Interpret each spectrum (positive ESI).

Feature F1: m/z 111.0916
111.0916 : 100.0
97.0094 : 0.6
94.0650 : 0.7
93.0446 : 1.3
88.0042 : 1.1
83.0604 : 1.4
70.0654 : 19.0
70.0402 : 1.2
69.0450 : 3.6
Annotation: Ion formula C6H11N2+; adduct and structure open. Retention 708 s.
Peak assignments: 111.0916 C6H11N2+ (precursor) | 83.0604 C4H7N2+ loss of C2H4 | 70.0654 C4H8N+ loss of C2H3N | 69.0450 C3H5N2+ loss of C3H6

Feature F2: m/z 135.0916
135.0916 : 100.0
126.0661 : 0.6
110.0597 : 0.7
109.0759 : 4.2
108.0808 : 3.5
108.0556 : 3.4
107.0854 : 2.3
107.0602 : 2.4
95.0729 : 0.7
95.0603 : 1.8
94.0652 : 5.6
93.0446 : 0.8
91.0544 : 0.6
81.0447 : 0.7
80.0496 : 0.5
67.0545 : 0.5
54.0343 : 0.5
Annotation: Ion formula C8H11N2+; adduct and structure open. Retention 705 s.
Peak assignments: 135.0916 C8H11N2+ (precursor) | 109.0759 C6H9N2+ loss of C2H2 | 108.0808 C7H10N+ loss of HCN | 107.0602 C6H7N2+ loss of C2H4 | 95.0603 C5H7N2+ loss of C3H4 | 94.0652 C6H8N+ loss of C2H3N | 93.0446 C5H5N2+ loss of C3H6 | 91.0544 C7H7+ loss of CH4N2 | 81.0447 C4H5N2+ loss of C4H6 | 80.0496 C5H6N+ loss of C3H5N | 67.0545 C5H7+ loss of C3H4N2 | 54.0343 C3H4N+ loss of C5H7N

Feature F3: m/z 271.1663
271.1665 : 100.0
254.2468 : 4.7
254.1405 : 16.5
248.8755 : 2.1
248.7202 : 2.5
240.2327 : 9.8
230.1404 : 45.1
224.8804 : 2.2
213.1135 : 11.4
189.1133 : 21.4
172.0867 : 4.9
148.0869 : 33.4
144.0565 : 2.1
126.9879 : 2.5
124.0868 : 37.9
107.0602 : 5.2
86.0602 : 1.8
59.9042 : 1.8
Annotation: Tentative composition C14H19N6+. Retention 710 s.
Peak assignments: 271.1665 C14H19N6+ (precursor) | 254.1405 C14H16N5+ loss of NH3 | 230.1404 C12H16N5+ loss of C2H3N | 213.1135 C12H13N4+ loss of C2H6N2 | 189.1133 C10H13N4+ loss of C4H6N2 | 172.0867 C10H10N3+ loss of C4H9N3 | 148.0869 C8H10N3+ loss of C6H9N3 | 144.0565 C8H6N3+ loss of C6H13N3 | 124.0868 C6H10N3+ loss of C8H9N3 | 107.0602 C6H7N2+ loss of C8H12N4

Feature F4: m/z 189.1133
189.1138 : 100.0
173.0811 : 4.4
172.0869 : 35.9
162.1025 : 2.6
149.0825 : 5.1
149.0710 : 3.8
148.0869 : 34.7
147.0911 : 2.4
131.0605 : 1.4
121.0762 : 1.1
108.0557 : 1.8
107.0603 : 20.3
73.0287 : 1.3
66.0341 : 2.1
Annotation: Ion formula C10H13N4+; adduct and structure open. May be an in-source fragment. Retention 707 s.
Peak assignments: 189.1138 C10H13N4+ (precursor) | 173.0811 C9H9N4+ loss of CH4 | 172.0869 C10H10N3+ loss of NH3 | 162.1025 C9H12N3+ loss of HCN | 149.0825 C7H9N4+ loss of C3H4 | 148.0869 C8H10N3+ loss of C2H3N | 147.0911 C9H11N2+ loss of CH2N2 | 108.0557 C5H6N3+ loss of C5H7N | 107.0603 C6H7N2+ loss of C4H6N2 | 66.0341 C4H4N+ loss of C6H9N3

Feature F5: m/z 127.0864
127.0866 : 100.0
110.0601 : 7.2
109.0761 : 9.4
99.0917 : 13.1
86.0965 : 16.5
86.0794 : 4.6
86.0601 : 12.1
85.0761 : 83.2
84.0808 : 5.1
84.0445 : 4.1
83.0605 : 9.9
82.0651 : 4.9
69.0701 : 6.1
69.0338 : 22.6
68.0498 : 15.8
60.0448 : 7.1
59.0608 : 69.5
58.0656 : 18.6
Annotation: Ion formula C6H11N2O+; adduct and structure open. Retention 707 s.
Peak assignments: 127.0866 C6H11N2O+ (precursor) | 110.0601 C6H8NO+ loss of NH3 | 109.0761 C6H9N2+ loss of H2O | 99.0917 C5H11N2+ loss of CO | 86.0601 C4H8NO+ loss of C2H3N | 85.0761 C4H9N2+ loss of C2H2O | 84.0808 C5H10N+ loss of HNCO | 84.0445 C4H6NO+ loss of C2H5N | 83.0605 C4H7N2+ loss of C2H4O | 82.0651 C5H8N+ loss of CH3NO | 69.0701 C5H9+ loss of CH2N2O | 69.0338 C4H5O+ loss of C2H6N2 | 68.0498 C4H6N+ loss of C2H5NO | 60.0448 C2H6NO+ loss of C4H5N | 59.0608 C2H7N2+ loss of C4H4O | 58.0656 C3H8N+ loss of C3H3NO

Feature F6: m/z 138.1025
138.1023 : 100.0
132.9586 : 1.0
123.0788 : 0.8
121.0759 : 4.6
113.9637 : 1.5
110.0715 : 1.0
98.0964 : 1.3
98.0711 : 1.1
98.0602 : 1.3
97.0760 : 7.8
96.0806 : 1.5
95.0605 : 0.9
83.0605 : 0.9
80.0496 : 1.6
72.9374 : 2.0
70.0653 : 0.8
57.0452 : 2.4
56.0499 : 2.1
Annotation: Ion formula C7H12N3+; adduct and structure open. Retention 708 s.
Peak assignments: 138.1023 C7H12N3+ (precursor) | 121.0759 C7H9N2+ loss of NH3 | 110.0715 C5H8N3+ loss of C2H4 | 98.0964 C6H12N+ loss of CN2 | 98.0711 C4H8N3+ loss of C3H4 | 97.0760 C5H9N2+ loss of C2H3N | 96.0806 C6H10N+ loss of CH2N2 | 95.0605 C5H7N2+ loss of C2H5N | 83.0605 C4H7N2+ loss of C3H5N | 80.0496 C5H6N+ loss of C2H6N2 | 70.0653 C4H8N+ loss of C3H4N2 | 57.0452 C2H5N2+ loss of C5H7N | 56.0499 C3H6N+ loss of C4H6N2

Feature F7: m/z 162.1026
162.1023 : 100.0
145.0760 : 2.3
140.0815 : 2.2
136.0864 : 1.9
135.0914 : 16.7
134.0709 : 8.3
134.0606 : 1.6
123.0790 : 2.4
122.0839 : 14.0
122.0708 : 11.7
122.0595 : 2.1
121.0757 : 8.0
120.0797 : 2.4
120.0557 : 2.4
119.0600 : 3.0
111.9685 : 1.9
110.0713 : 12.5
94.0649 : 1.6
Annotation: Ion formula C9H12N3+; adduct and structure open. Retention 705 s.
Peak assignments: 162.1023 C9H12N3+ (precursor) | 145.0760 C9H9N2+ loss of NH3 | 136.0864 C7H10N3+ loss of C2H2 | 135.0914 C8H11N2+ loss of HCN | 134.0709 C7H8N3+ loss of C2H4 | 123.0790 C6H9N3+• | 122.0839 C7H10N2+• | 122.0708 C6H8N3+ loss of C3H4 | 121.0757 C7H9N2+ loss of C2H3N | 120.0557 C6H6N3+ loss of C3H6 | 119.0600 C7H7N2+ loss of C2H5N | 110.0713 C5H8N3+ loss of C4H4 | 94.0649 C6H8N+ loss of C3H4N2

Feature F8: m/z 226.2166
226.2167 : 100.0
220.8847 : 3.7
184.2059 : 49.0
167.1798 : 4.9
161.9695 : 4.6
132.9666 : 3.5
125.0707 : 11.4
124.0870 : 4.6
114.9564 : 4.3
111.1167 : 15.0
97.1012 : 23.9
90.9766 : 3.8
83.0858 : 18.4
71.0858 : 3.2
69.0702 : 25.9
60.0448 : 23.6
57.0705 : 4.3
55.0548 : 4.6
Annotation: Ion formula C14H28NO+; adduct and structure open. Retention 710 s.
Peak assignments: 226.2167 C14H28NO+ (precursor) | 184.2059 C12H26N+ loss of C2H2O | 167.1798 C12H23+ loss of C2H5NO | 111.1167 C8H15+ loss of C6H13NO | 97.1012 C7H13+ loss of C7H15NO | 83.0858 C6H11+ loss of C8H17NO | 71.0858 C5H11+ loss of C9H17NO | 69.0702 C5H9+ loss of C9H19NO | 60.0448 C2H6NO+ loss of C12H22 | 57.0705 C4H9+ loss of C10H19NO | 55.0548 C4H7+ loss of C10H21NO

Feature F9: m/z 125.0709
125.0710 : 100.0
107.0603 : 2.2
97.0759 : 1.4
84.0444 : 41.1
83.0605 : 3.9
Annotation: Ion formula C6H9N2O+; adduct and structure open. Retention 706 s.
Peak assignments: 125.0710 C6H9N2O+ (precursor) | 107.0603 C6H7N2+ loss of H2O | 84.0444 C4H6NO+ loss of C2H3N | 83.0605 C4H7N2+ loss of C2H2O

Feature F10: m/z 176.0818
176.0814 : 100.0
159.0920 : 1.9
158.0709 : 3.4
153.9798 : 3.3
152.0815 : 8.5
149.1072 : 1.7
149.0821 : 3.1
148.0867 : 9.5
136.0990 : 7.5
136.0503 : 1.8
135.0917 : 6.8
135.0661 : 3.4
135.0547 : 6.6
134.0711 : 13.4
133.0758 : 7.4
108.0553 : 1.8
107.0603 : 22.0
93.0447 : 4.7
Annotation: Ion formula C9H10N3O+; adduct and structure open. Retention 705 s.
Peak assignments: 176.0814 C9H10N3O+ (precursor) | 158.0709 C9H8N3+ loss of H2O | 148.0867 C8H10N3+ loss of CO | 136.0503 C6H6N3O+ loss of C3H4 | 135.0547 C7H7N2O+ loss of C2H3N | 134.0711 C7H8N3+ loss of C2H2O | 133.0758 C8H9N2+ loss of HNCO | 108.0553 C5H6N3+ loss of C4H4O | 107.0603 C6H7N2+ loss of C3H3NO | 93.0447 C5H5N2+ loss of C4H5NO

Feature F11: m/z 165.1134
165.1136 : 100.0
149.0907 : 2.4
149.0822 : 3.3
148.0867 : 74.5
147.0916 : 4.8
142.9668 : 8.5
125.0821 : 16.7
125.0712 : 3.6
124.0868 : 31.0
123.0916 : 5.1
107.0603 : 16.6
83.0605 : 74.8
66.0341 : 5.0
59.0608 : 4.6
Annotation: Ion formula C8H13N4+; adduct and structure open. Retention 708 s.
Peak assignments: 165.1136 C8H13N4+ (precursor) | 149.0822 C7H9N4+ loss of CH4 | 148.0867 C8H10N3+ loss of NH3 | 125.0821 C5H9N4+ loss of C3H4 | 124.0868 C6H10N3+ loss of C2H3N | 123.0916 C7H11N2+ loss of CH2N2 | 107.0603 C6H7N2+ loss of C2H6N2 | 83.0605 C4H7N2+ loss of C4H6N2 | 66.0341 C4H4N+ loss of C4H9N3 | 59.0608 C2H7N2+ loss of C6H6N2

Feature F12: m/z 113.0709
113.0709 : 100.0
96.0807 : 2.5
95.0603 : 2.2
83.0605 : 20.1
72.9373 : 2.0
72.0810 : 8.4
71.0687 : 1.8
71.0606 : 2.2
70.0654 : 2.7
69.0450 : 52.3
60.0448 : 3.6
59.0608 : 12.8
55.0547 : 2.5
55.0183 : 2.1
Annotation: Ion formula C5H9N2O+; adduct and structure open. Retention 707 s.
Peak assignments: 113.0709 C5H9N2O+ (precursor) | 95.0603 C5H7N2+ loss of H2O | 83.0605 C4H7N2+ loss of CH2O | 71.0606 C3H7N2+ loss of C2H2O | 70.0654 C4H8N+ loss of HNCO | 69.0450 C3H5N2+ loss of C2H4O | 60.0448 C2H6NO+ loss of C3H3N | 59.0608 C2H7N2+ loss of C3H2O | 55.0547 C4H7+ loss of CH2N2O

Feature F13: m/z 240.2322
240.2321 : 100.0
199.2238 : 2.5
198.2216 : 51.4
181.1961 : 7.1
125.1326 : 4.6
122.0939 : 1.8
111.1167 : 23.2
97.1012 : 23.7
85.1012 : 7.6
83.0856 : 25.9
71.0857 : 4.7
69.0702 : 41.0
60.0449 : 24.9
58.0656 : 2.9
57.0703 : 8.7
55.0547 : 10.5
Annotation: Ion formula C15H30NO+; adduct and structure open. Retention 710 s.
Peak assignments: 240.2321 C15H30NO+ (precursor) | 198.2216 C13H28N+ loss of C2H2O | 125.1326 C9H17+ loss of C6H13NO | 111.1167 C8H15+ loss of C7H15NO | 97.1012 C7H13+ loss of C8H17NO | 85.1012 C6H13+ loss of C9H17NO | 83.0856 C6H11+ loss of C9H19NO | 71.0857 C5H11+ loss of C10H19NO | 69.0702 C5H9+ loss of C10H21NO | 60.0449 C2H6NO+ loss of C13H24 | 58.0656 C3H8N+ loss of C12H22O | 57.0703 C4H9+ loss of C11H21NO | 55.0547 C4H7+ loss of C11H23NO

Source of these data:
Source: Homo sapiens
MS platform: Q Exactive
Study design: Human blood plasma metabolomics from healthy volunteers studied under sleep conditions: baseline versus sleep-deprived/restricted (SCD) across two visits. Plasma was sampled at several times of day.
Method: C18 positive mode Q Exactive
Sampling clock time: 5:20
Clinical group: sleep deprivation
Time: Visit1
Extract: methanol-water (4:1)
Material: blood plasma
Title: ONR Primary - Human-Plasma
Accession: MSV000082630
